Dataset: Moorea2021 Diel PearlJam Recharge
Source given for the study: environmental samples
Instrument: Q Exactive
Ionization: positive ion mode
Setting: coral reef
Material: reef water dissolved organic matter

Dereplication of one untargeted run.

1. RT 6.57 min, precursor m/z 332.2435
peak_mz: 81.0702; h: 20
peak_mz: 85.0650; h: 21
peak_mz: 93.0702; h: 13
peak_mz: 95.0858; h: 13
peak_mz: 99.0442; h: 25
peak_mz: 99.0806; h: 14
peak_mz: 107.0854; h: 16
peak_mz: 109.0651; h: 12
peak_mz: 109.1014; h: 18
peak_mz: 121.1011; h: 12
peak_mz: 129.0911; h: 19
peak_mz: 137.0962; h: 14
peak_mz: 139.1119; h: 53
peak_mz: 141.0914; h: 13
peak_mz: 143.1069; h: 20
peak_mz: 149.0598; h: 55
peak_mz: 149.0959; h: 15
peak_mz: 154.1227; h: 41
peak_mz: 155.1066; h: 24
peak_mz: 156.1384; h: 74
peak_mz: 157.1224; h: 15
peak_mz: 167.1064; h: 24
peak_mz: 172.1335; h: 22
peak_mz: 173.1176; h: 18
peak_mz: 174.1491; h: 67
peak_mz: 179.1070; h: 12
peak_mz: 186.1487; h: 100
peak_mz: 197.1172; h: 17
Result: The ion is C17H34NO5+.
Annotated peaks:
  81.0702 C6H9+
  85.0650 C5H9O+
  93.0702 C7H9+
  95.0858 C7H11+
  99.0442 C5H7O2+
  99.0806 C6H11O+
  107.0854 C8H11+
  109.0651 C7H9O+
  109.1014 C8H13+
  121.1011 C9H13+
  129.0911 C7H13O2+
  137.0962 C9H13O+ (C8H21NO4 lost)
  139.1119 C9H15O+ (C8H19NO4 lost)
  141.0914 C8H13O2+ (C9H21NO3 lost)
  143.1069 C8H15O2+ (C9H19NO3 lost)
  149.0598 C9H9O2+ (C8H25NO3 lost)
  149.0959 C10H13O+ (C7H21NO4 lost)
  154.1227 C9H16NO+ (C8H18O4 lost)
  155.1066 C9H15O2+ (C8H19NO3 lost)
  156.1384 C9H18NO+ (C8H16O4 lost)
  157.1224 C9H17O2+ (C8H17NO3 lost)
  167.1064 C10H15O2+ (C7H19NO3 lost)
  172.1335 C9H18NO2+ (C8H16O3 lost)
  173.1176 C9H17O3+ (C8H17NO2 lost)
  174.1491 C9H20NO2+ (C8H14O3 lost)
  179.1070 C11H15O2+ (C6H19NO3 lost)
  186.1487 C10H20NO2+ (C7H14O3 lost)

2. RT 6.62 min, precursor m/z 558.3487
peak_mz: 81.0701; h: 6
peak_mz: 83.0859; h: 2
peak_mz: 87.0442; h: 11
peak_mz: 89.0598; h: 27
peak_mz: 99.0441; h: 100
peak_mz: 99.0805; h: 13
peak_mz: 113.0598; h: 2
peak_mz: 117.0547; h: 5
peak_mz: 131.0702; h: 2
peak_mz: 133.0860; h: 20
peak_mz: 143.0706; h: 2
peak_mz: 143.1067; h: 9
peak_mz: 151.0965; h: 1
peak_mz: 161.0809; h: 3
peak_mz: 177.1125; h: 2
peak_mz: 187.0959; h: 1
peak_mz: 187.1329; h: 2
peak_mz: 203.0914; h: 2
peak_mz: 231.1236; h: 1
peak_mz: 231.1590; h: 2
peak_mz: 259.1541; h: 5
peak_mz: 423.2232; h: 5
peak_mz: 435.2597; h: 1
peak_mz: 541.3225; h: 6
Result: Likely formula C25H48O12 ([M+NH4]+, ion C25H52NO12+).
Annotated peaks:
  81.0701 C6H9+
  87.0442 C4H7O2+
  89.0598 C4H9O2+
  99.0441 C5H7O2+
  99.0805 C6H11O+
  117.0547 C5H9O3+
  133.0860 C6H13O3+
  143.1067 C8H15O2+
  259.1541 C13H23O5+
  541.3225 C25H49O12+ (NH3 lost)

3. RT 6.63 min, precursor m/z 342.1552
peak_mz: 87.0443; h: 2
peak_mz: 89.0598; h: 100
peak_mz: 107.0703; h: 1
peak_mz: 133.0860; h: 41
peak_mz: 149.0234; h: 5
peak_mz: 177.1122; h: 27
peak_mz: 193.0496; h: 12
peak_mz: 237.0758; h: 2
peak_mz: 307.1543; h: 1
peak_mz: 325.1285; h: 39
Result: Likely formula C16H20O7 ([M+NH4]+, ion C16H24NO7+). Likely class: Benzene and substituted derivatives.
Annotated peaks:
  89.0598 C4H9O2+
  133.0860 C6H13O3+
  149.0234 C8H5O3+ (C8H19NO4 lost)
  177.1122 C8H17O4+ (C8H7NO3 lost)
  193.0496 C10H9O4+ (C6H15NO3 lost)
  325.1285 C16H21O7+ (NH3 lost)
Structure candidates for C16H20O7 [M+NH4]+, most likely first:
  O=C1OCCOCCOCCOCCOC(=O)c2cccc1c2 0.25
  O=C1OCCOCCOCCOCCOC(=O)c2ccccc21 0.24
  something else 0.51

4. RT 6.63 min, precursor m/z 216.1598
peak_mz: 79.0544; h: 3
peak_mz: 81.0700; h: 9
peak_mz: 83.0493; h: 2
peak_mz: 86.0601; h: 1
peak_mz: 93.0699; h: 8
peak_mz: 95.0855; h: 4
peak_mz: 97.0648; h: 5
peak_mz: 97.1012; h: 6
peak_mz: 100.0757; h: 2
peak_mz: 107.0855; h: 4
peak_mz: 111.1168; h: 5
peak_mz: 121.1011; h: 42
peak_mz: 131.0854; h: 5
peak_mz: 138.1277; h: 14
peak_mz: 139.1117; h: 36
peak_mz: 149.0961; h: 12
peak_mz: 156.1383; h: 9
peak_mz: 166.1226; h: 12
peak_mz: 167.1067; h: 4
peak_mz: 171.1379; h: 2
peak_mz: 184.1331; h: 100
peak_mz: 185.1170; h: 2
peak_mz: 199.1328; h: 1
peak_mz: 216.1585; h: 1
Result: Likely formula C11H21NO3 ([M+H]+, ion C11H22NO3+).
Annotated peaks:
  81.0700 C6H9+ (C5H13NO3 lost)
  93.0699 C7H9+ (C4H13NO3 lost)
  97.0648 C6H9O+ (C5H13NO2 lost)
  97.1012 C7H13+ (C4H9NO3 lost)
  107.0855 C8H11+ (C3H11NO3 lost)
  111.1168 C8H15+ (C3H7NO3 lost)
  121.1011 C9H13+ (C2H9NO3 lost)
  131.0854 C10H11+ (CH11NO3 lost)
  138.1277 C9H16N+ (C2H6O3 lost)
  139.1117 C9H15O+ (C2H7NO2 lost)
  149.0961 C10H13O+ (CH9NO2 lost)
  156.1383 C9H18NO+ (C2H4O2 lost)
  166.1226 C10H16NO+ (CH6O2 lost)
  184.1331 C10H18NO2+ (CH4O lost)
  216.1585 C11H22NO3+ precursor

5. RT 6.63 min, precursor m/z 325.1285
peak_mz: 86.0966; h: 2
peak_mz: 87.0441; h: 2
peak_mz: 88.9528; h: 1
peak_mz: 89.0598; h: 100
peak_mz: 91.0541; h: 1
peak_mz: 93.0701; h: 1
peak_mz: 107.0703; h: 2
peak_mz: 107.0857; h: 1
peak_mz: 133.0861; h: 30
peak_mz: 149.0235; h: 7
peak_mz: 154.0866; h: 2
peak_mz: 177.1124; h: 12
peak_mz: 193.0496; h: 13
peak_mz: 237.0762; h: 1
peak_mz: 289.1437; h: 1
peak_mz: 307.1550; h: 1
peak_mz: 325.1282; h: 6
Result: The ion is C16H21O7+. Likely class: Benzene and substituted derivatives.
Annotated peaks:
  89.0598 C4H9O2+
  133.0861 C6H13O3+ (C10H8O4 lost)
  149.0235 C8H5O3+ (C8H16O4 lost)
  177.1124 C8H17O4+ (C8H4O3 lost)
  193.0496 C10H9O4+ (C6H12O3 lost)
  325.1282 C16H21O7+ precursor

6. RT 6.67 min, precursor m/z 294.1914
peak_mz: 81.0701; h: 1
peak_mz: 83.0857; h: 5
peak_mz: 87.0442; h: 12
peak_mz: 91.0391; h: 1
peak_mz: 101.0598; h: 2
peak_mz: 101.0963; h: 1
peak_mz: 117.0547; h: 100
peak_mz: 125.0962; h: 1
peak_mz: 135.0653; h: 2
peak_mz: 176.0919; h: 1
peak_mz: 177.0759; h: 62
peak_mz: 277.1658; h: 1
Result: Likely formula C13H24O6 ([M+NH4]+, ion C13H28NO6+).
Annotated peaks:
  83.0857 C6H11+
  87.0442 C4H7O2+
  117.0547 C5H9O3+ (C8H19NO3 lost)
  177.0759 C7H13O5+ (C6H15NO lost)

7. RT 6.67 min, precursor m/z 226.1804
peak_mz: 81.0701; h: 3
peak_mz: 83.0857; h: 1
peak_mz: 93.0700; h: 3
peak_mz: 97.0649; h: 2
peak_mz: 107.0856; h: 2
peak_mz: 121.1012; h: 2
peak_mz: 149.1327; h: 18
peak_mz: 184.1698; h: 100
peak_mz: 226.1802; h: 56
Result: The ion is C13H24NO2+.
Annotated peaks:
  149.1327 C11H17+ (C2H7NO2 lost)
  184.1698 C11H22NO+ (C2H2O lost)
  226.1802 C13H24NO2+ precursor

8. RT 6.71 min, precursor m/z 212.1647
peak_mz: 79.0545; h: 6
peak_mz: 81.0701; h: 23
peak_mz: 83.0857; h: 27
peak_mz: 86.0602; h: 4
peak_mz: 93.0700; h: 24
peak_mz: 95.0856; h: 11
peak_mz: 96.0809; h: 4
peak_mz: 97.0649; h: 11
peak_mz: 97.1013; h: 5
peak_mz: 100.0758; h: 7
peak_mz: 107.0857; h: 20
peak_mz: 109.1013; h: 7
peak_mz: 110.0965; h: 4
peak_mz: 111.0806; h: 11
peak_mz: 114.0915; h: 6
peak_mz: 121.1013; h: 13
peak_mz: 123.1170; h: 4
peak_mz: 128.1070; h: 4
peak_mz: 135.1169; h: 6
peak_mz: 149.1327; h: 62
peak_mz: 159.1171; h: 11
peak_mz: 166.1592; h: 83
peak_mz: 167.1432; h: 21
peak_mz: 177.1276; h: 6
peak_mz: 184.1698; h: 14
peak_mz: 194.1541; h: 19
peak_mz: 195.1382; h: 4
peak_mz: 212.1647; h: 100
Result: The ion is C12H22NO2+.
Annotated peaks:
  79.0545 C6H7+ (C6H15NO2 lost)
  81.0701 C6H9+ (C6H13NO2 lost)
  83.0857 C6H11+ (C6H11NO2 lost)
  86.0602 C4H8NO+ (C8H14O lost)
  93.0700 C7H9+ (C5H13NO2 lost)
  95.0856 C7H11+ (C5H11NO2 lost)
  96.0809 C6H10N+ (C6H12O2 lost)
  97.0649 C6H9O+ (C6H13NO lost)
  97.1013 C7H13+ (C5H9NO2 lost)
  100.0758 C5H10NO+ (C7H12O lost)
  107.0857 C8H11+ (C4H11NO2 lost)
  109.1013 C8H13+ (C4H9NO2 lost)
  110.0965 C7H12N+ (C5H10O2 lost)
  111.0806 C7H11O+ (C5H11NO lost)
  114.0915 C6H12NO+ (C6H10O lost)
  121.1013 C9H13+ (C3H9NO2 lost)
  123.1170 C9H15+ (C3H7NO2 lost)
  128.1070 C7H14NO+ (C5H8O lost)
  135.1169 C10H15+ (C2H7NO2 lost)
  149.1327 C11H17+ (CH5NO2 lost)
  159.1171 C12H15+ (2 H2O + NH3 lost)
  166.1592 C11H20N+ (CH2O2 lost)
  167.1432 C11H19O+ (CH3NO lost)
  177.1276 C12H17O+ (H2O + NH3 lost)
  184.1698 C11H22NO+ (CO lost)
  194.1541 C12H20NO+ (H2O lost)
  195.1382 C12H19O2+ (NH3 lost)
  212.1647 C12H22NO2+ precursor
